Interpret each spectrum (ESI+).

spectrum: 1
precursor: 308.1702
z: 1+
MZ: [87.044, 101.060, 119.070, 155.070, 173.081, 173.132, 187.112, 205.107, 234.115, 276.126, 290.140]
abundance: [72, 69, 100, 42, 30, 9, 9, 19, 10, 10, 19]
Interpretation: Likely formula C13H22O7 ([M+NH4]+, ion C13H26NO7+). Likely class: Carboxylic acids and derivatives. tR 375 s.
Assigned peaks: 87.044 C4H7O2+ | 101.060 C5H9O2+ | 119.070 C5H11O3+ | 155.070 C8H11O3+ | 173.081 C8H13O4+ | 205.107 C9H17O5+
Ranked candidates for C13H22O7 [M+NH4]+: COC(=O)CC(C)OC(=O)CC(C)OC(=O)CC(C)O, p=0.51 | none of these, p=0.49

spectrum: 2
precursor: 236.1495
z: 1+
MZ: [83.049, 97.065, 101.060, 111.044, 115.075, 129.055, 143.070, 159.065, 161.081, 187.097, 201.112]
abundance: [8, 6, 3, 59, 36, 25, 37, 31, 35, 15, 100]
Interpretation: Composition C10H22NO5+; not identified further. tR 302 s.
Assigned peaks: 83.049 C5H7O+ | 97.065 C6H9O+ | 111.044 C6H7O2+ | 115.075 C6H11O2+ | 129.055 C6H9O3+ | 143.070 C7H11O3+ loss of C3H11NO2 | 159.065 C7H11O4+ loss of C3H11NO | 161.081 C7H13O4+ loss of C3H9NO | 187.097 C9H15O4+ loss of CH7NO | 201.112 C10H17O4+ loss of H2O + NH3

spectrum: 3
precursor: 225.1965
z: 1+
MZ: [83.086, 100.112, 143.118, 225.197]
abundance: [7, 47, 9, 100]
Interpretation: Best structure, with high confidence: Dicyclohexylurea, O=C(NC1CCCCC1)NC1CCCCC1 (C13H24N2O, [M+H]+). Likely class: Organic carbonic acids and derivatives. tR 507 s.
Assigned peaks: 83.086 C6H11+ (*C1CCCCC1) | 100.112 C6H14N+ (*NC1CCCCC1) | 143.118 C7H15N2O+ (*NC(=O)NC1CCCCC1) | 225.197 C13H25N2O+ (precursor)
Ranked candidates for C13H24N2O [M+H]+: Dicyclohexylurea, O=C(NC1CCCCC1)NC1CCCCC1, p=0.98 | none of these, p=0.02

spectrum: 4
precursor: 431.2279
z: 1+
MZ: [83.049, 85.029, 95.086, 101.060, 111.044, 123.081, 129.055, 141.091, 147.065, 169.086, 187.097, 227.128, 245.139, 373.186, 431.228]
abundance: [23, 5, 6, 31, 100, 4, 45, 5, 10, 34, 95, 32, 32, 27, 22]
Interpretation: Composition C21H35O9+; not identified further. tR 438 s.
Assigned peaks: 83.049 C5H7O+ | 85.029 C4H5O2+ | 95.086 C7H11+ | 101.060 C5H9O2+ | 111.044 C6H7O2+ | 123.081 C8H11O+ | 129.055 C6H9O3+ | 141.091 C8H13O2+ | 147.065 C6H11O4+ | 169.086 C9H13O3+ | 187.097 C9H15O4+ | 227.128 C12H19O4+ | 245.139 C12H21O5+ | 373.186 C18H29O8+ loss of C3H6O | 431.228 C21H35O9+ (precursor)

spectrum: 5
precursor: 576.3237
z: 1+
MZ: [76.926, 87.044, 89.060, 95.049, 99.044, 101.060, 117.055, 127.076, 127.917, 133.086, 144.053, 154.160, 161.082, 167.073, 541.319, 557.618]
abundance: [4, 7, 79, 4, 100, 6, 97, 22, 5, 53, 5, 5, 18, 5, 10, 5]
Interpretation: Likely formula C24H46O14 ([M+NH4]+, ion C24H50NO14+). tR 318 s.
Assigned peaks: 87.044 C4H7O2+ | 89.060 C4H9O2+ | 95.049 C6H7O+ | 99.044 C5H7O2+ | 101.060 C5H9O2+ | 117.055 C5H9O3+ | 127.076 C7H11O2+ | 133.086 C6H13O3+ | 161.082 C7H13O4+
Ranked candidates for C24H46O14 [M+NH4]+: O=C(O)CCOCCOCCOCCOCCOCCOCCOCCOCCOCCOCCC(=O)O, p=0.37 | none of these, p=0.63

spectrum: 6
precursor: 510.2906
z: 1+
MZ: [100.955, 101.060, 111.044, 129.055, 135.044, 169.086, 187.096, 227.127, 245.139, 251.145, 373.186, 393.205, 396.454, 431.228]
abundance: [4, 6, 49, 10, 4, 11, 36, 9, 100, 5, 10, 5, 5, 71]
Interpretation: Likely formula C23H40O11 ([M+NH4]+, ion C23H44NO11+). Likely class: Carboxylic acids and derivatives. tR 435 s.
Assigned peaks: 101.060 C5H9O2+ | 111.044 C6H7O2+ | 129.055 C6H9O3+ | 135.044 C8H7O2+ | 169.086 C9H13O3+ | 187.096 C9H15O4+ | 227.127 C12H19O4+ | 245.139 C12H21O5+ | 431.228 C21H35O9+ loss of C2H9NO2

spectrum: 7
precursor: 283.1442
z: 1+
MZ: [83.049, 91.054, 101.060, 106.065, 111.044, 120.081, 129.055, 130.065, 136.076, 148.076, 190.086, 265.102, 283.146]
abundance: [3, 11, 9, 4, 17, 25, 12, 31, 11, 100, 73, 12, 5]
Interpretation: Likely formula C17H18N2O2 ([M+H]+, ion C17H19N2O2+). tR 452 s.
Assigned peaks: 91.054 C7H7+ | 101.060 C5H9O2+ | 106.065 C7H8N+ | 111.044 C6H7O2+ | 120.081 C8H10N+ | 130.065 C9H8N+ | 136.076 C8H10NO+ | 148.076 C9H10NO+ | 190.086 C11H12NO2+ loss of C6H7N | 283.146 C17H19N2O2+ (precursor)
Ranked candidates for C17H18N2O2 [M+H]+: N-phenyl-3-[(2-phenylacetyl)amino]propanamide, O=C(Cc1ccccc1)NCCC(=O)Nc1ccccc1, p=0.06 | Nc1ccccc1C(=O)CCNC(=O)Cc1ccccc1 (in silico), p=0.04 | none of these, p=0.90

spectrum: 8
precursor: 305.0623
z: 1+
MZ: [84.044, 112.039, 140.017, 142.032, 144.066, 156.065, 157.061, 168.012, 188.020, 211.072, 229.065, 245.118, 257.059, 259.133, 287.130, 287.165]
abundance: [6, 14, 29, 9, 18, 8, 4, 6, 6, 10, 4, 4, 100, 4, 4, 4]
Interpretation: Composition C11H17N2O4S2+; not identified further. tR 360 s.
Assigned peaks: 84.044 C4H6NO+ | 112.039 C5H6NO2+ | 140.017 C6H6NOS+ | 142.032 C6H8NOS+ | 144.066 C6H10NO3+ | 156.065 C7H10NO3+ | 168.012 C7H6NO2S+ | 188.020 C7H10NOS2+ | 211.072 C9H11N2O4+ loss of C2H6S2 | 229.065 C9H13N2O3S+ loss of C2H4OS | 257.059 C10H13N2O4S+ loss of CH4S

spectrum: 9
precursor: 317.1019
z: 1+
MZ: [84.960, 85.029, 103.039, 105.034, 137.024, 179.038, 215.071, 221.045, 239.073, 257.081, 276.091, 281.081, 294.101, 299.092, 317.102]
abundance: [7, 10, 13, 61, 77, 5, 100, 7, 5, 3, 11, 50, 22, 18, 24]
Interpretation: Likely formula C17H16O6 ([M+H]+, ion C17H17O6+). Likely class: Benzene and substituted derivatives. tR 468 s.
Assigned peaks: 85.029 C4H5O2+ | 103.039 C4H7O3+ | 105.034 C7H5O+ | 137.024 C7H5O3+ | 215.071 C13H11O3+ | 221.045 C11H9O5+ loss of C6H8O | 281.081 C17H13O4+ loss of 2 H2O | 299.092 C17H15O5+ loss of H2O | 317.102 C17H17O6+ (precursor)

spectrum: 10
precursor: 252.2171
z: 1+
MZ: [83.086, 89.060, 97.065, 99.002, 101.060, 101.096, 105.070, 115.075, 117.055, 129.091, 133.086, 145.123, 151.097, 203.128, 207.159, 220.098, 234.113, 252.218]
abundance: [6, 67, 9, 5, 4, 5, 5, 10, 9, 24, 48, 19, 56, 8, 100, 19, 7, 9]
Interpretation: Likely formula C12H26O4 ([M+NH4]+, ion C12H30NO4+). Likely class: Organooxygen compounds. tR 319 s.
Assigned peaks: 83.086 C6H11+ | 89.060 C4H9O2+ | 97.065 C6H9O+ | 101.060 C5H9O2+ | 101.096 C6H13O+ | 105.070 C8H9+ | 115.075 C6H11O2+ | 117.055 C5H9O3+ | 129.091 C7H13O2+ | 133.086 C6H13O3+ | 151.097 C6H15O4+ | 207.159 C10H23O4+ loss of C2H7N | 252.218 C12H30NO4+ (precursor)

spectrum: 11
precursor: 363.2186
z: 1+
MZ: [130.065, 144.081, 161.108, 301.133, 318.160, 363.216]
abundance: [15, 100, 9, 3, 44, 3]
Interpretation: Best ion formula, uncertain: C22H27N4O+. tR 494 s.
Assigned peaks: 130.065 C9H8N+ | 144.081 C10H10N+ | 161.108 C10H13N2+ | 318.160 C20H20N3O+ loss of C2H7N | 363.216 C22H27N4O+ (precursor)

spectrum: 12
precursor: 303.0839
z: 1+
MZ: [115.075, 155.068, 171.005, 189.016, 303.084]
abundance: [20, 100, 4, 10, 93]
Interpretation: Likely formula C14H16O6 ([M+Na]+, ion C14H16NaO6+). tR 425 s.
Assigned peaks: 115.075 C6H11O2+ | 155.068 C6H12NaO3+ | 189.016 C8H6NaO4+ | 303.084 C14H16NaO6+ (precursor)
Ranked candidates for C14H16O6 [M+Na]+: 2-(2-butanoyloxyethoxycarbonyl)benzoic acid, CCCC(=O)OCCOC(=O)c1ccccc1C(=O)O, p=0.31 | 2-[2-(2-methylpropanoyloxy)ethoxycarbonyl]benzoic acid, CC(C)C(=O)OCCOC(=O)c1ccccc1C(=O)O, p=0.27 | 2-(4-ethoxy-4-oxobutoxy)carbonylbenzoic acid, CCOC(=O)CCCOC(=O)c1ccccc1C(=O)O, p=0.09 | CC1(C)OCC(COC(=O)c2ccccc2C(=O)O)O1, p=0.07 | 2-(1-acetyloxybutan-2-yloxycarbonyl)benzoic acid, CCC(COC(C)=O)OC(=O)c1ccccc1C(=O)O, p=0.06 | none of these, p=0.20

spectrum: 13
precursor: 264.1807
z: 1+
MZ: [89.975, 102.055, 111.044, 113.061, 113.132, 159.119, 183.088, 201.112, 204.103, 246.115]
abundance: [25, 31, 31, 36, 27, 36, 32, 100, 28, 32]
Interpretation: Composition C12H26NO5+; not identified further. This ion alone may not settle the call. tR 302 s.
Assigned peaks: 102.055 C4H8NO2+ | 111.044 C6H7O2+ | 113.061 C6H9O2+ | 113.132 C8H17+ | 201.112 C10H17O4+ loss of C2H9NO

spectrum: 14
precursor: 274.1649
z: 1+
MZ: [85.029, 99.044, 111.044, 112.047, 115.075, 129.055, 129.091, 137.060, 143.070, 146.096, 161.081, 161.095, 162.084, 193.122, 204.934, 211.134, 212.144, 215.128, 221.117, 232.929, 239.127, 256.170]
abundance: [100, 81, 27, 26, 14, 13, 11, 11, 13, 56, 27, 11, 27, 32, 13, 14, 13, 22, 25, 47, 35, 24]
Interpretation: Lipid: CAR 6:1;O (C13H23NO5, [M+H]+). tR 303 s.
Assigned peaks: 85.029 C4H5O2+ | 99.044 C5H7O2+ | 111.044 C6H7O2+ | 115.075 C6H11O2+ | 129.055 C6H9O3+ | 129.091 C7H13O2+ | 137.060 C8H9O2+ | 143.070 C7H11O3+ | 146.096 C10H12N+ | 161.081 C7H13O4+ | 193.122 C12H17O2+ loss of CH7NO3 | 211.134 C12H19O3+ loss of CH5NO2 | 215.128 C11H19O4+ loss of C2H5NO | 221.117 C13H17O3+ loss of 2 H2O + NH3 | 239.127 C13H19O4+ loss of H2O + NH3

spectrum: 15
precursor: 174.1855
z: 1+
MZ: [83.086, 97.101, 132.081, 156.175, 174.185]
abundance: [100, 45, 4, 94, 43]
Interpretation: Likely formula C10H23NO ([M+H]+, ion C10H24NO+). tR 345 s.
Assigned peaks: 83.086 C6H11+ loss of C4H13NO | 97.101 C7H13+ loss of C3H11NO | 156.175 C10H22N+ loss of H2O | 174.185 C10H24NO+ (precursor)

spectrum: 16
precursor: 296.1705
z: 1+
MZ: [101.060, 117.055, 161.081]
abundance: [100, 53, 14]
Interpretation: Likely formula C12H22O7 ([M+NH4]+, ion C12H26NO7+). tR 321 s.
Assigned peaks: 101.060 C5H9O2+ | 117.055 C5H9O3+ | 161.081 C7H13O4+

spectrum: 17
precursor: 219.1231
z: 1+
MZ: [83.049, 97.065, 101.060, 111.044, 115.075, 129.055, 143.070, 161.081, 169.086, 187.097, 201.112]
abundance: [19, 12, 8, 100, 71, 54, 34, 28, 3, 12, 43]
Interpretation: Likely formula C10H18O5 ([M+H]+, ion C10H19O5+). tR 302 s.
Assigned peaks: 83.049 C5H7O+ | 97.065 C6H9O+ | 101.060 C5H9O2+ | 111.044 C6H7O2+ | 115.075 C6H11O2+ | 129.055 C6H9O3+ loss of C4H10O2 | 143.070 C7H11O3+ loss of C3H8O2 | 161.081 C7H13O4+ loss of C3H6O | 187.097 C9H15O4+ loss of CH4O | 201.112 C10H17O4+ loss of H2O
Ranked candidates for C10H18O5 [M+H]+: 6-O-(3-hydroxypropyl) 1-O-methyl hexanedioate, COC(=O)CCCCC(=O)OCCCO, p=0.13 | 7-(3-hydroxypropoxy)-7-oxoheptanoic acid, O=C(O)CCCCCC(=O)OCCCO (in silico), p=0.10 | 7-(2-methoxyethoxy)-7-oxoheptanoic acid, COCCOC(=O)CCCCCC(=O)O, p=0.04 | none of these, p=0.73

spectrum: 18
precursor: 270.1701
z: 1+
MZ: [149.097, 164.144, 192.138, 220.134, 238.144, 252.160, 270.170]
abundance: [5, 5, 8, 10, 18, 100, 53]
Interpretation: Likely formula C14H23NO4 ([M+H]+, ion C14H24NO4+). tR 331 s.
Assigned peaks: 149.097 C10H13O+ | 164.144 C11H18N+ | 192.138 C12H18NO+ loss of C2H6O3 | 220.134 C13H18NO2+ loss of CH6O2 | 238.144 C13H20NO3+ loss of CH4O | 252.160 C14H22NO3+ loss of H2O | 270.170 C14H24NO4+ (precursor)

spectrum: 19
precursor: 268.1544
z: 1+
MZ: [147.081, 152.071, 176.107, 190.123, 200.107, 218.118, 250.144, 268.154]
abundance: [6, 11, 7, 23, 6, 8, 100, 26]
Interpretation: Composition C14H22NO4+; not identified further. tR 366 s.
Assigned peaks: 147.081 C10H11O+ | 152.071 C8H10NO2+ | 176.107 C11H14NO+ loss of C3H8O3 | 190.123 C12H16NO+ loss of C2H6O3 | 200.107 C13H14NO+ loss of CH8O3 | 218.118 C13H16NO2+ loss of CH6O2 | 250.144 C14H20NO3+ loss of H2O | 268.154 C14H22NO4+ (precursor)

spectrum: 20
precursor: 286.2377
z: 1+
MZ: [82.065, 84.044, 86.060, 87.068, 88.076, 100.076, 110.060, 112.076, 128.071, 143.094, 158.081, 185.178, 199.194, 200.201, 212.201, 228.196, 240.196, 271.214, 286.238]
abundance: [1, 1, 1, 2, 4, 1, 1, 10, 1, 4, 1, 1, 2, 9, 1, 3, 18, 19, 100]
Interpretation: Best ion formula, uncertain: C16H32NO3+. tR 455 s.
Assigned peaks: 82.065 C5H8N+ | 86.060 C4H8NO+ | 88.076 C4H10NO+ | 100.076 C5H10NO+ | 112.076 C6H10NO+ | 158.081 C7H12NO3+ | 200.201 C12H26NO+ loss of C4H6O2 | 212.201 C13H26NO+ loss of C3H6O2 | 228.196 C13H26NO2+ loss of C3H6O | 240.196 C14H26NO2+ loss of C2H6O | 286.238 C16H32NO3+ (precursor)

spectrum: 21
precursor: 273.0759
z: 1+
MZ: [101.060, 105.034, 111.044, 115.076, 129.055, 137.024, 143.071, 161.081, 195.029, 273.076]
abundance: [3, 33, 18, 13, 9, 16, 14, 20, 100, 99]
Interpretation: Likely formula C15H12O5 ([M+H]+, ion C15H13O5+). Likely class: Benzene and substituted derivatives. tR 494 s.
Assigned peaks: 105.034 C7H5O+ | 111.044 C6H7O2+ | 137.024 C7H5O3+ | 195.029 C9H7O5+ loss of C6H6 | 273.076 C15H13O5+ (precursor)
Ranked candidates for C15H12O5 [M+H]+: 2-(4-benzoyl-3-hydroxyphenoxy)acetic acid, O=C(O)COc1ccc(C(=O)c2ccccc2)c(O)c1 (in silico), p=0.18 | 1-(2-benzoyl-3,5-dihydroxyphenyl)-2-hydroxyethanone, O=C(CO)c1cc(O)cc(O)c1C(=O)c1ccccc1, p=0.11 | none of these, p=0.71

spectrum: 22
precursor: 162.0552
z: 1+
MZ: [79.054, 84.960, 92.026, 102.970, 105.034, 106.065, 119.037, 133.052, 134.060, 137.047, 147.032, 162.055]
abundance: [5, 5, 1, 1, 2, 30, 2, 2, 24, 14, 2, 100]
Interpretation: Composition C9H8NO2+; not identified further. tR 325 s.
Assigned peaks: 79.054 C6H7+ loss of C3HNO2 | 105.034 C7H5O+ loss of C2H3NO | 106.065 C7H8N+ loss of C2O2 | 134.060 C8H8NO+ loss of CO | 137.047 C7H7NO2+• | 162.055 C9H8NO2+ (precursor)
Ranked candidates for C9H7NO2 [M+H]+: 1-Methylisatin, CN1C(=O)C(=O)c2ccccc21, p=0.41 | Cn1c2occc2c2ccoc21, p=0.03 | none of these, p=0.56

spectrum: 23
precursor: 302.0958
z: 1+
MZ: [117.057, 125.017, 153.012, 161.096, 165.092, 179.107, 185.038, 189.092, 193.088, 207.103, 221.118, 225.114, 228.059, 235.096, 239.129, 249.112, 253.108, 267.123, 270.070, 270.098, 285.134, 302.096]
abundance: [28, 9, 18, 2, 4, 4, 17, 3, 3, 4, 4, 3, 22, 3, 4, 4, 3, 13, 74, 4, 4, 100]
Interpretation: Likely formula C15H15N3O2S ([M+H]+, ion C15H16N3O2S+). tR 303 s.
Assigned peaks: 117.057 C8H7N+• | 125.017 C5H5N2S+ | 153.012 C6H5N2OS+ | 165.092 C10H13O2+ | 185.038 C7H9N2O2S+ | 189.092 C12H13O2+ | 228.059 C12H10N3S+ loss of C3H6O2 | 270.070 C14H12N3OS+ loss of CH4O | 302.096 C15H16N3O2S+ (precursor)

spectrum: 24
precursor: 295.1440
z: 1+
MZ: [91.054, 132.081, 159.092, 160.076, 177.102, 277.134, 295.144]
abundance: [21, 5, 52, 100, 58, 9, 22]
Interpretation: Likely formula C18H18N2O2 ([M+H]+, ion C18H19N2O2+). tR 400 s.
Assigned peaks: 91.054 C7H7+ | 132.081 C9H10N+ | 159.092 C10H11N2+ | 160.076 C10H10NO+ | 177.102 C10H13N2O+ | 277.134 C18H17N2O+ loss of H2O | 295.144 C18H19N2O2+ (precursor)
Ranked candidates for C18H18N2O2 [M+H]+: O=C(Cc1ccccc1)NCCc1c[nH]c2ccc(O)cc12 (in silico), p=0.06 | N-[2-(2-oxo-1,3-dihydroindol-3-yl)ethyl]-2-phenylacetamide, O=C(Cc1ccccc1)NCCC1C(=O)Nc2ccccc21, p=0.04 | none of these, p=0.90

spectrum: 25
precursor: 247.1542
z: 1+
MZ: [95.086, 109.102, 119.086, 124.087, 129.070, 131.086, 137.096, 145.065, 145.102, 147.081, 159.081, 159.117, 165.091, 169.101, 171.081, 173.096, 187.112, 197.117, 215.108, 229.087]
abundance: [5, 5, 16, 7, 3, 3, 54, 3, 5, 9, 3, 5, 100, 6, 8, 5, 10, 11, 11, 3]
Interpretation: Likely formula C12H22O5 ([M+H]+, ion C12H23O5+). tR 379 s.
Assigned peaks: 95.086 C7H11+ | 109.102 C8H13+ | 119.086 C9H11+ | 137.096 C9H13O+ | 145.102 C11H13+ | 147.081 C10H11O+ | 165.091 C10H13O2+ loss of C2H10O3 | 197.117 C11H17O3+ loss of CH6O2

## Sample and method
Source given for the study: environmental samples
Acquired on: Q Exactive
Material: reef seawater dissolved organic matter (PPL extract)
Setting: coral reef, Moorea
Extract: solid-phase extraction (PPL)
Title: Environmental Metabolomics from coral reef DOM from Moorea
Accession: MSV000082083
